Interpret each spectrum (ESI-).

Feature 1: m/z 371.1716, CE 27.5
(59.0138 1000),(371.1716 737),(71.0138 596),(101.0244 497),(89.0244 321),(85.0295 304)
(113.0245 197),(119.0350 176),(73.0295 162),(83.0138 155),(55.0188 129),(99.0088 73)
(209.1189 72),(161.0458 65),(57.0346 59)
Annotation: Ion C18H27O8-, likely [M-H]- of C18H28O8; structure open. Estimated probability 0.87.
Peaks:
- 371.1716 precursor
- 209.1189 C12H17O3-
- 161.0458 C6H9O5-
- 119.0350 C4H7O4-
- 113.0245 C5H5O3-
- 101.0244 C4H5O3-
- 99.0088 C4H3O3-
- 89.0244 C3H5O3-
- 85.0295 C4H5O2-
- 83.0138 C4H3O2-
- 73.0295 C3H5O2-
- 71.0138 C3H3O2-
- 59.0138 C2H3O2-
- 57.0346 C3H5O-
- 55.0188 C3H3O-

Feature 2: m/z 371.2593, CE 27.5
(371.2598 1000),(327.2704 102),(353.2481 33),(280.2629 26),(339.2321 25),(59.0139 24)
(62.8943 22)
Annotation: Ion C24H35O3-, likely [M-H]- of C24H36O3; structure open. Estimated probability 0.90.
Peaks:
- 371.2598 precursor
- 353.2481 C24H33O2- (loss of H2O)
- 339.2321 C23H31O2- (loss of CH4O)
- 327.2704 C23H35O- (loss of CO2)
- 59.0139 C2H3O2-

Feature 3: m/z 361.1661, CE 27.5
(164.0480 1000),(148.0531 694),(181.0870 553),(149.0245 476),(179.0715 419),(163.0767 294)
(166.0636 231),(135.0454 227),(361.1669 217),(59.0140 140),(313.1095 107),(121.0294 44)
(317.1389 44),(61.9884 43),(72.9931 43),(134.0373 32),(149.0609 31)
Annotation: The ion is C20H25O6-. Estimated probability 1.00.
Peaks:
- 361.1669 precursor
- 317.1389 C18H21O5- (loss of C2H4O)
- 313.1095 C18H17O5- (loss of C2H8O)
- 181.0870 C10H13O3-
- 179.0715 C10H11O3-
- 166.0636 C9H10O3-•
- 164.0480 C9H8O3-•
- 163.0767 C10H11O2-
- 149.0245 C8H5O3-
- 148.0531 C9H8O2-•
- 135.0454 C8H7O2-
- 121.0294 C7H5O2-
- 72.9931 C2HO3-
- 59.0140 C2H3O2-

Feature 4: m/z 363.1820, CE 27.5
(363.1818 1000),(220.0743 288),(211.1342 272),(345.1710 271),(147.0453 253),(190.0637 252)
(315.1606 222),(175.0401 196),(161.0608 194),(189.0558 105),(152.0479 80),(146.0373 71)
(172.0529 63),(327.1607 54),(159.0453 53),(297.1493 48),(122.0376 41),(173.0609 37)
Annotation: Ion C20H27O6-, likely [M-H]- of C20H28O6; structure open. Estimated probability 0.98.
Peaks:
- 363.1818 precursor
- 345.1710 C20H25O5- (loss of H2O)
- 327.1607 C20H23O4- (loss of 2 H2O)
- 315.1606 C19H23O4- (loss of CH4O2)
- 297.1493 C19H21O3- (loss of CH6O3)
- 220.0743 C12H12O4-•
- 211.1342 C12H19O3-
- 190.0637 C11H10O3-•
- 189.0558 C11H9O3-
- 175.0401 C10H7O3-
- 173.0609 C11H9O2-
- 172.0529 C11H8O2-•
- 161.0608 C10H9O2-
- 159.0453 C10H7O2-
- 152.0479 C8H8O3-•
- 147.0453 C9H7O2-
- 146.0373 C9H6O2-•
- 122.0376 C7H6O2-•

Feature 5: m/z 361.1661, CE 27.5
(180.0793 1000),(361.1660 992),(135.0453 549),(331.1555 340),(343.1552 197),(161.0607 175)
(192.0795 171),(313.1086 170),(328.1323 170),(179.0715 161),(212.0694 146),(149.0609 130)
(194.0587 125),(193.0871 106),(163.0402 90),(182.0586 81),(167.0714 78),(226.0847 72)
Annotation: Level 2: Tetrahydrodehydrodiconiferyl alcohol | C20H26O6 | [M-H]- | COc1cc(CC(CO)c2cc(CCCO)cc(OC)c2O)ccc1O Regioisomers cannot be ruled out by MS2.
Peaks:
- 361.1660 precursor
- 343.1552 C20H23O5- (loss of H2O)
- 331.1555 C19H23O5- (loss of CH2O)
- 328.1323 C19H20O5-•
- 313.1086 C18H17O5- (loss of C2H8O)
- 212.0694 C10H12O5-•
- 194.0587 C10H10O4-•
- 193.0871 C11H13O3-
- 192.0795 C11H12O3-•
- 180.0793 C10H12O3-•
- 179.0715 C10H11O3-
- 167.0714 C9H11O3-
- 163.0402 C9H7O3-
- 161.0607 C10H9O2-
- 149.0609 C9H9O2-
- 135.0453 C8H7O2- (piece *Cc1ccc(O)c(OC)c1)

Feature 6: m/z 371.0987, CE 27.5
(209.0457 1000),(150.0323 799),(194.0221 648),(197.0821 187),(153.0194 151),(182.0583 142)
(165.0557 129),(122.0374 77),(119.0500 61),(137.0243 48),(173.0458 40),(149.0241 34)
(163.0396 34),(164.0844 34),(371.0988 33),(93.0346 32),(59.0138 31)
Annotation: Ion C16H19O10-, likely [M-H]- of C16H20O10; structure open. Estimated probability 0.97.
Peaks:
- 371.0988 precursor
- 209.0457 C10H9O5-
- 197.0821 C10H13O4-
- 194.0221 C9H6O5-•
- 182.0583 C9H10O4-•
- 173.0458 C7H9O5-
- 165.0557 C9H9O3-
- 153.0194 C7H5O4-
- 150.0323 C8H6O3-•
- 137.0243 C7H5O3-
- 119.0500 C8H7O-

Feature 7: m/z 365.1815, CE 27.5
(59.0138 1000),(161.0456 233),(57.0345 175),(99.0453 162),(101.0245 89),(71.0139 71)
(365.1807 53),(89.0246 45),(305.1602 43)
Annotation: The ion is C16H29O9-. Likely class: Fatty Acyls. Estimated probability 1.00.
Peaks:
- 365.1807 precursor
- 305.1602 C14H25O7- (loss of C2H4O2)
- 161.0456 C6H9O5-
- 101.0245 C4H5O3-
- 99.0453 C5H7O2-
- 89.0246 C3H5O3-
- 71.0139 C3H3O2-
- 59.0138 C2H3O2-
- 57.0345 C3H5O-

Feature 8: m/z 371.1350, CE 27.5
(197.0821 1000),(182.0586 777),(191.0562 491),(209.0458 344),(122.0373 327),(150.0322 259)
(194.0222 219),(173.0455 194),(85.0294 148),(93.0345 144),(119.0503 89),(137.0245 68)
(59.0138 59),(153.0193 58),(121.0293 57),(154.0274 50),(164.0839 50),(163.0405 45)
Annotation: Tentative composition C17H23O9-. Estimated probability 0.84.
Peaks:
- 209.0458 C10H9O5-
- 197.0821 C10H13O4-
- 194.0222 C9H6O5-•
- 191.0562 C7H11O6-
- 182.0586 C9H10O4-•
- 173.0455 C7H9O5-
- 163.0405 C9H7O3-
- 153.0193 C7H5O4-
- 150.0322 C8H6O3-•
- 137.0245 C7H5O3-
- 122.0373 C7H6O2-•
- 121.0293 C7H5O2-
- 119.0503 C8H7O-
- 93.0345 C6H5O-
- 85.0294 C4H5O2-
- 59.0138 C2H3O2-

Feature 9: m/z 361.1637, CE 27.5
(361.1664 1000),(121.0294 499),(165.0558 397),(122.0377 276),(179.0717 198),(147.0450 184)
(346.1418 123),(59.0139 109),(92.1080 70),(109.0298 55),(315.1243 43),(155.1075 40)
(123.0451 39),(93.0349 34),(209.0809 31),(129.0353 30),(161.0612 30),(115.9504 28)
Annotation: [M-H]- of C20H26O6: Secoisolariciresinol, COc1cc(CC(CO)C(CO)Cc2ccc(O)c(OC)c2)ccc1O, or an isomer much like it. Estimated probability 0.98.
Candidates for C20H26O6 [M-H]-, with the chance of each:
- Secoisolariciresinol, COc1cc(CC(CO)C(CO)Cc2ccc(O)c(OC)c2)ccc1O, p=48%
- Tetrahydrodehydrodiconiferyl alcohol, COc1cc(CC(CO)c2cc(CCCO)cc(OC)c2O)ccc1O, p=4%
- COc1ccc(CC(CO)C(CO)Cc2ccc(O)c(O)c2)cc1OC, p=4%
- other, p=44%
Peaks:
- 361.1664 precursor
- 346.1418 C19H22O6-•
- 315.1243 C18H19O5- (loss of C2H6O)
- 179.0717 C10H11O3-
- 165.0558 C9H9O3-
- 161.0612 C10H9O2-
- 155.1075 C9H15O2-
- 147.0450 C9H7O2-
- 129.0353 C9H5O-
- 123.0451 C7H7O2-
- 122.0377 C7H6O2-•
- 121.0294 C7H5O2-
- 109.0298 C6H5O2-
- 93.0349 C6H5O-
- 59.0139 C2H3O2-

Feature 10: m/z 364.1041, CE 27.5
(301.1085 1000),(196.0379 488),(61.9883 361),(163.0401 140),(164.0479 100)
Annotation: Precursor ion composition C17H18NO8-; no structure assigned.
Peaks:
- 196.0379 C9H8O5-•
- 164.0479 C9H8O3-•
- 163.0401 C9H7O3-

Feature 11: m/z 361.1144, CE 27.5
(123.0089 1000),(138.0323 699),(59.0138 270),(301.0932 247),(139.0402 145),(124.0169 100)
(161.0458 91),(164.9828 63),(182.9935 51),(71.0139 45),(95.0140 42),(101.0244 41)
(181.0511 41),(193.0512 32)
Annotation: The ion is C15H21O10-. Likely class: Organooxygen compounds. Estimated probability 1.00.
Peaks:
- 301.0932 C13H17O8- (loss of C2H4O2)
- 181.0511 C9H9O4-
- 161.0458 C6H9O5-
- 139.0402 C7H7O3-
- 138.0323 C7H6O3-•
- 124.0169 C6H4O3-•
- 101.0244 C4H5O3-
- 95.0140 C5H3O2-
- 71.0139 C3H3O2-
- 59.0138 C2H3O2-

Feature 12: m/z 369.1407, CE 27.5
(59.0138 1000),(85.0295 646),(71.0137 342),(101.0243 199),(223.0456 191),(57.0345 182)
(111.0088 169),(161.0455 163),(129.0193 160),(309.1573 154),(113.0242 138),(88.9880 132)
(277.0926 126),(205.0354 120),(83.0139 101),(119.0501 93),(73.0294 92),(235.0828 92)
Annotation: Tentative composition C14H25O11-. Estimated probability 0.86.
Peaks:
- 277.0926 C11H17O8- (loss of C3H8O3)
- 235.0828 C9H15O7-
- 223.0456 C7H11O8-
- 205.0354 C7H9O7-
- 161.0455 C6H9O5-
- 129.0193 C5H5O4-
- 119.0501 C8H7O-
- 113.0242 C5H5O3-
- 111.0088 C5H3O3-
- 101.0243 C4H5O3-
- 88.9880 C2HO4-
- 85.0295 C4H5O2-
- 83.0139 C4H3O2-
- 73.0294 C3H5O2-
- 71.0137 C3H3O2-
- 59.0138 C2H3O2-
- 57.0345 C3H5O-

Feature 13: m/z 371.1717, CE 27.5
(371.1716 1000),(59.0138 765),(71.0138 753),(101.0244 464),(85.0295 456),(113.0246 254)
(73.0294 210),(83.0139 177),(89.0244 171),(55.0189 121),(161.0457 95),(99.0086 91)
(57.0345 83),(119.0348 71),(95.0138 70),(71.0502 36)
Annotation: Ion C18H27O8-, likely [M-H]- of C18H28O8; structure open. Estimated probability 0.96.
Peaks:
- 371.1716 precursor
- 161.0457 C6H9O5-
- 119.0348 C4H7O4-
- 113.0246 C5H5O3-
- 101.0244 C4H5O3-
- 99.0086 C4H3O3-
- 95.0138 C5H3O2-
- 89.0244 C3H5O3-
- 85.0295 C4H5O2-
- 83.0139 C4H3O2-
- 73.0294 C3H5O2-
- 71.0502 C4H7O-
- 71.0138 C3H3O2-
- 59.0138 C2H3O2-
- 57.0345 C3H5O-
- 55.0189 C3H3O-

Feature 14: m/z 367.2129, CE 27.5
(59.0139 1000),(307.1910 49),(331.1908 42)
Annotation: The ion is C20H31O6-. Estimated probability 0.98.
Peaks:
- 331.1908 C20H27O4- (loss of 2 H2O)
- 307.1910 C18H27O4- (loss of C2H4O2)
- 59.0139 C2H3O2-

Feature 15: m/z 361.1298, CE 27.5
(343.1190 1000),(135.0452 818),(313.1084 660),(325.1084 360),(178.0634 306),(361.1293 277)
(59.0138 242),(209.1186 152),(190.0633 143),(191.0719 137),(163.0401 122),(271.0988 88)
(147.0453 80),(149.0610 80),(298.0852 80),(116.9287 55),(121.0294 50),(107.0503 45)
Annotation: Ion C19H21O7-, likely [M-H]- of C19H22O7; structure open. Estimated probability 0.97.
Peaks:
- 361.1293 precursor
- 343.1190 C19H19O6- (loss of H2O)
- 325.1084 C19H17O5- (loss of 2 H2O)
- 313.1084 C18H17O5- (loss of CH4O2)
- 271.0988 C16H15O4- (loss of C3H6O3)
- 209.1186 C12H17O3-
- 191.0719 C11H11O3-
- 190.0633 C11H10O3-•
- 178.0634 C10H10O3-•
- 163.0401 C9H7O3-
- 149.0610 C9H9O2-
- 147.0453 C9H7O2-
- 135.0452 C8H7O2-
- 121.0294 C7H5O2-
- 107.0503 C7H7O-
- 59.0138 C2H3O2-

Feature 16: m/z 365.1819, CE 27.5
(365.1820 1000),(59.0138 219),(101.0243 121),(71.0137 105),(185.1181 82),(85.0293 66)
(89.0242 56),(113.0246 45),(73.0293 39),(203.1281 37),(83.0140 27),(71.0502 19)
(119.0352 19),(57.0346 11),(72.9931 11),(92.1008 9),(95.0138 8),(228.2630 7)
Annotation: The ion is C16H29O9-. Estimated probability 1.00.
Peaks:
- 365.1820 precursor
- 203.1281 C10H19O4-
- 185.1181 C10H17O3-
- 119.0352 C4H7O4-
- 113.0246 C5H5O3-
- 101.0243 C4H5O3-
- 89.0242 C3H5O3-
- 85.0293 C4H5O2-
- 83.0140 C4H3O2-
- 73.0293 C3H5O2-
- 72.9931 C2HO3-
- 71.0502 C4H7O-
- 71.0137 C3H3O2-
- 59.0138 C2H3O2-
- 57.0346 C3H5O-

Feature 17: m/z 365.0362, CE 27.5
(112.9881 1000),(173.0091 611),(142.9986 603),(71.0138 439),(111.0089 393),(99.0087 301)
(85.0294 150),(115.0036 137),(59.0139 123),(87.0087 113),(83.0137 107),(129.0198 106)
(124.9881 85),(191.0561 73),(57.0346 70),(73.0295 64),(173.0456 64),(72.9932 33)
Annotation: Best formula C12H14O13 as [M-H]-; not identified further.
Peaks:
- 173.0456 C7H9O5-
- 173.0091 C6H5O6-
- 142.9986 C5H3O5-
- 129.0198 C5H5O4-
- 115.0036 C4H3O4-
- 112.9881 C4HO4-
- 111.0089 C5H3O3-
- 99.0087 C4H3O3-
- 87.0087 C3H3O3-
- 85.0294 C4H5O2-
- 83.0137 C4H3O2-
- 73.0295 C3H5O2-
- 71.0138 C3H3O2-
- 59.0139 C2H3O2-
- 57.0346 C3H5O-

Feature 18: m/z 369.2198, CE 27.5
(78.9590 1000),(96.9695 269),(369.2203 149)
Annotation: Ion C20H34O4P-, likely [M-H]- of C20H35O4P; structure open. Likely class: Prenol lipids. Estimated probability 0.98.
Candidates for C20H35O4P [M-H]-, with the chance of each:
- CC(C)=CCCC(C)=CCCC(C)=CCCC(C)=CCOP(=O)(O)O, p=25%
- C=C1CCC2C(C)(C)CCCC2(C)C1CCC(C)=CCOP(=O)(O)O (in silico), p=3%
- other, p=72%
Peaks:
- 369.2203 precursor
- 96.9695 H2O4P-
- 78.9590 O3P-

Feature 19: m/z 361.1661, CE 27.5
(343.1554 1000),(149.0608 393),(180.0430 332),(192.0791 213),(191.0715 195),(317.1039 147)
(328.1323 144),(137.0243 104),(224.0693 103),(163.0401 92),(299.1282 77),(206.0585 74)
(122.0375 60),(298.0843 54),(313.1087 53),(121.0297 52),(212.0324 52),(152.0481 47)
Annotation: Ion C20H25O6-, likely [M-H]- of C20H26O6; structure open. Estimated probability 0.99.
Peaks:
- 343.1554 C20H23O5- (loss of H2O)
- 328.1323 C19H20O5-•
- 317.1039 C17H17O6- (loss of C3H8)
- 313.1087 C18H17O5- (loss of C2H8O)
- 299.1282 C18H19O4- (loss of C2H6O2)
- 224.0693 C11H12O5-•
- 192.0791 C11H12O3-•
- 191.0715 C11H11O3-
- 180.0430 C9H8O4-•
- 163.0401 C9H7O3-
- 149.0608 C9H9O2-
- 137.0243 C7H5O3-
- 121.0297 C7H5O2-

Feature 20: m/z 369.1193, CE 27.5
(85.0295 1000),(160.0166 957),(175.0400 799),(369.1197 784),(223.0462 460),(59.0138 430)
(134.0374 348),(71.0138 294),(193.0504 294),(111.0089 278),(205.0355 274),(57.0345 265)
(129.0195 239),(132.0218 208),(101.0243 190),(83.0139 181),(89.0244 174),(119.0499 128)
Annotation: Ion C17H21O9-, likely [M-H]- of C17H22O9; structure open. Estimated probability 0.84.
Candidates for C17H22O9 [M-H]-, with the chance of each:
- COc1cc(C=CC(=O)OCC2OC(OC)C(O)C(O)C2O)ccc1O, p=38%
- other, p=62%
Peaks:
- 369.1197 precursor
- 223.0462 C7H11O8-
- 205.0355 C7H9O7-
- 193.0504 C10H9O4-
- 175.0400 C10H7O3-
- 134.0374 C8H6O2-•
- 129.0195 C5H5O4-
- 119.0499 C8H7O-
- 111.0089 C5H3O3-
- 101.0243 C4H5O3-
- 89.0244 C3H5O3-
- 85.0295 C4H5O2-
- 83.0139 C4H3O2-
- 71.0138 C3H3O2-
- 59.0138 C2H3O2-
- 57.0345 C3H5O-

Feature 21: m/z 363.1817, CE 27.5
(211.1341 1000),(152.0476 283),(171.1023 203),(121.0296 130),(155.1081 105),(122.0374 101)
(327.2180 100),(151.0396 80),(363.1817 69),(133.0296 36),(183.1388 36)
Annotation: The ion is C20H27O6-. Estimated probability 0.90.
Candidates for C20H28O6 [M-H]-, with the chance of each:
- 12-(benzoyloxymethoxy)-12-oxododecanoic acid, O=C(O)CCCCCCCCCCC(=O)OCOC(=O)c1ccccc1, p=14%
- other, p=86%
Peaks:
- 363.1817 precursor
- 211.1341 C12H19O3-
- 171.1023 C9H15O3-
- 155.1081 C9H15O2-
- 152.0476 C8H8O3-•
- 151.0396 C8H7O3-
- 122.0374 C7H6O2-•
- 121.0296 C7H5O2-

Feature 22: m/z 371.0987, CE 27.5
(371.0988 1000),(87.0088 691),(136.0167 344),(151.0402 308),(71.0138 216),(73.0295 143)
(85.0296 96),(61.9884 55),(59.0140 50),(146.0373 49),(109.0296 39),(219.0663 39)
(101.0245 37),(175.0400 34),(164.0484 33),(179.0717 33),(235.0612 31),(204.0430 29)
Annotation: Ion C16H19O10-, likely [M-H]- of C16H20O10; structure open. Estimated probability 0.85.
Peaks:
- 371.0988 precursor
- 235.0612 C12H11O5-
- 219.0663 C12H11O4-
- 179.0717 C10H11O3-
- 175.0400 C10H7O3-
- 151.0402 C8H7O3-
- 136.0167 C7H4O3-•
- 109.0296 C6H5O2-
- 101.0245 C4H5O3-
- 87.0088 C3H3O3-
- 85.0296 C4H5O2-
- 73.0295 C3H5O2-
- 71.0138 C3H3O2-
- 59.0140 C2H3O2-

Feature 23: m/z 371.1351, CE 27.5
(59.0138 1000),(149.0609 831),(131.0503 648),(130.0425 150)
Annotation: The ion is C17H23O9-. Estimated probability 1.00.
Candidates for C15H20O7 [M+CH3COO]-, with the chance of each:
- OCC=Cc1ccc(OC2OC(CO)C(O)C(O)C2O)cc1, p=25%
- other, p=75%
Peaks:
- 149.0609 C9H9O2-
- 131.0503 C9H7O-
- 130.0425 C9H6O-•
- 59.0138 C2H3O2-

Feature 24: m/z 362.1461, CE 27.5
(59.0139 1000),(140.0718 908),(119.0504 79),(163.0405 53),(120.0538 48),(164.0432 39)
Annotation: The ion is C15H24NO9-. Estimated probability 0.95.
Peaks:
- 163.0405 C9H7O3-
- 140.0718 C7H10NO2-
- 119.0504 C8H7O-
- 59.0139 C2H3O2-

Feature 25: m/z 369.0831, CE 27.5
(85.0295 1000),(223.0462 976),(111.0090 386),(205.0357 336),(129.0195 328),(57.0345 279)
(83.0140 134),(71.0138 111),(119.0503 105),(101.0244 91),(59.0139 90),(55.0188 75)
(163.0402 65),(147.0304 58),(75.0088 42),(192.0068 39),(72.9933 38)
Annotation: Ion C16H17O10-, likely [M-H]- of C16H18O10; structure open. Estimated probability 1.00.
Candidates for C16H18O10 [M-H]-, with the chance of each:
- COC(C(O)C(=O)O)C(O)C(OC(=O)C=Cc1ccc(O)cc1)C(=O)O (in silico), p=9%
- COC(C(OC(=O)C=Cc1ccc(O)cc1)C(=O)O)C(O)C(O)C(=O)O (in silico), p=4%
- other, p=87%
Peaks:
- 223.0462 C7H11O8-
- 205.0357 C7H9O7-
- 163.0402 C9H7O3-
- 147.0304 C5H7O5-
- 129.0195 C5H5O4-
- 119.0503 C8H7O-
- 111.0090 C5H3O3-
- 101.0244 C4H5O3-
- 85.0295 C4H5O2-
- 83.0140 C4H3O2-
- 75.0088 C2H3O3-
- 71.0138 C3H3O2-
- 59.0139 C2H3O2-
- 57.0345 C3H5O-
- 55.0188 C3H3O-

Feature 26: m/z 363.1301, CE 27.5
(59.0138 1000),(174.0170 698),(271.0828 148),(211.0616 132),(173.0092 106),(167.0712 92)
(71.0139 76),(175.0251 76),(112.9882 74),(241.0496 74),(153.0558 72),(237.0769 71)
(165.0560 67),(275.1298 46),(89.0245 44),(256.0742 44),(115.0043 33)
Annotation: The ion is C15H23O10-. Estimated probability 0.99.
Peaks:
- 271.0828 C12H15O7- (loss of C3H8O3)
- 237.0769 C12H13O5-
- 211.0616 C10H11O5-
- 175.0251 C6H7O6-
- 174.0170 C6H6O6-•
- 173.0092 C6H5O6-
- 167.0712 C9H11O3-
- 165.0560 C9H9O3-
- 153.0558 C8H9O3-
- 112.9882 C4HO4-
- 89.0245 C3H5O3-
- 71.0139 C3H3O2-
- 59.0138 C2H3O2-

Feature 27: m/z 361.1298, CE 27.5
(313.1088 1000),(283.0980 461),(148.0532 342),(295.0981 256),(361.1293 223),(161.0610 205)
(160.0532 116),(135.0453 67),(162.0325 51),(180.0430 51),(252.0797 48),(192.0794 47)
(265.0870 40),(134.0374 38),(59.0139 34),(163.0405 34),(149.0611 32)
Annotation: Ion C19H21O7-, likely [M-H]- of C19H22O7; structure open. Estimated probability 0.81.
Peaks:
- 361.1293 precursor
- 313.1088 C18H17O5- (loss of CH4O2)
- 295.0981 C18H15O4- (loss of CH6O3)
- 283.0980 C17H15O4- (loss of C2H6O3)
- 265.0870 C17H13O3- (loss of C2H8O4)
- 161.0610 C10H9O2-
- 160.0532 C10H8O2-•
- 148.0532 C9H8O2-•
- 135.0453 C8H7O2-

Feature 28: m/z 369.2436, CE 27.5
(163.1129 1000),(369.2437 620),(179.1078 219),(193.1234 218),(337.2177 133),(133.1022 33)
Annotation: Ion C24H33O3-, likely [M-H]- of C24H34O3; structure open. Likely class: Benzene and substituted derivatives. Estimated probability 0.99.
Peaks:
- 369.2437 precursor
- 337.2177 C23H29O2- (loss of CH4O)
- 193.1234 C12H17O2-
- 179.1078 C11H15O2-
- 163.1129 C11H15O-

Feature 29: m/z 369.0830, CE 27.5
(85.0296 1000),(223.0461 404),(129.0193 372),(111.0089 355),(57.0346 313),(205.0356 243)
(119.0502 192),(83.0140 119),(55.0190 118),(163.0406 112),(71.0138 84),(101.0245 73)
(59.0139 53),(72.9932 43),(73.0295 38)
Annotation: Ion C16H17O10-, likely [M-H]- of C16H18O10; structure open. Estimated probability 1.00.
Candidates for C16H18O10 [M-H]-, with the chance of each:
- COC(C(O)C(=O)O)C(O)C(OC(=O)C=Cc1ccc(O)cc1)C(=O)O (in silico), p=9%
- COC(C(OC(=O)C=Cc1ccc(O)cc1)C(=O)O)C(O)C(O)C(=O)O (in silico), p=4%
- other, p=87%
Peaks:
- 223.0461 C7H11O8-
- 205.0356 C7H9O7-
- 163.0406 C9H7O3-
- 129.0193 C5H5O4-
- 119.0502 C8H7O-
- 111.0089 C5H3O3-
- 101.0245 C4H5O3-
- 85.0296 C4H5O2-
- 83.0140 C4H3O2-
- 72.9932 C2HO3-
- 71.0138 C3H3O2-
- 59.0139 C2H3O2-
- 57.0346 C3H5O-
- 55.0190 C3H3O-

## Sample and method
Species named by the depositors: Cycas revoluta
MS platform: Q Exactive
Dataset: Reference metabolome of Cycas revoluta, several tissues, redundant spectra removed
